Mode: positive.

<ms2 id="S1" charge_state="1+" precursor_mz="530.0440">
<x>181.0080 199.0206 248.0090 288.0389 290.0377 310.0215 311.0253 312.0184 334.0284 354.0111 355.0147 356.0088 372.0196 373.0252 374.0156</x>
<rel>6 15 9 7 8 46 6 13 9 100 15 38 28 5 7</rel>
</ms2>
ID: Likely formula C20H17ClF3NO9 ([M+Na]+, ion C20H17ClF3NNaO9+). Observed at 5.4 min.
Peak formulas, by exact mass: 354.0111: C14H9ClF3NNaO3+ | 374.0156: C17H9ClF3NNaO2+
Ranked candidates for C20H17ClF3NO9 [M+Na]+: O=C1Nc2c(OC3OC(C(=O)O)C(O)C(O)C3O)cc(Cl)cc2C(C#CC2CC2)(C(F)(F)F)O1, p=27% | O=C(OC1OC(C(=O)O)C(O)C(O)C1O)c1ccccc1Nc1ccc(O)c(Cl)c1C(F)(F)F (in silico), p=3% | none of these, p=70%

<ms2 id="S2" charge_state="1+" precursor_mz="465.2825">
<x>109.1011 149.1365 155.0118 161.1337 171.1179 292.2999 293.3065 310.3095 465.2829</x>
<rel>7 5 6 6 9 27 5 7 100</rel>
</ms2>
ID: Formula only (level 4): C23H37FN6OS, [M+H]+. Observed at 7.3 min.
Peak formulas, by exact mass: 109.1011: C8H13+ | 161.1337: C9H18FO+ | 171.1179: C10H16FO+ | 292.2999: C20H38N+ | 465.2829: C23H38FN6OS+ (precursor)

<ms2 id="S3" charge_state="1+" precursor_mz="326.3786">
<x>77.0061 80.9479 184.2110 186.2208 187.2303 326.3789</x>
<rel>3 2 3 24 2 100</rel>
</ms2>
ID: Ion formula C22H48N+; adduct and structure open. Likely class: Organonitrogen compounds. Observed at 7.8 min.
Peak formulas, by exact mass: 186.2208: C12H28N+ | 326.3789: C22H48N+ (precursor)

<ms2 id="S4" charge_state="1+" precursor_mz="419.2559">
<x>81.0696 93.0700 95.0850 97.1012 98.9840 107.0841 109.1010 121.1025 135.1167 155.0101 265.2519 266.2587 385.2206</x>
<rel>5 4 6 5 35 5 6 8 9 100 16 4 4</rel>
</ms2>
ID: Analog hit: LPA 18:1 | [M+H]+ | delta -18.0106 | -H2O. That gives C21H40O6P+. The formula is firmer than the structure. Observed at 8.1 min.
Peak formulas, by exact mass: 81.0696: C6H9+ | 93.0700: C7H9+ | 95.0850: C7H11+ | 97.1012: C7H13+ | 98.9840: H4O4P+ | 109.1010: C8H13+ | 135.1167: C10H15+ | 155.0101: C3H8O5P+ | 265.2519: C18H33O+

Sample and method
Sample origin: Homo sapiens
MS platform: maXis
Clinical group: HIV+, Lifetime MDD
Material: blood plasma
Mdd onset: Before HIV
Project: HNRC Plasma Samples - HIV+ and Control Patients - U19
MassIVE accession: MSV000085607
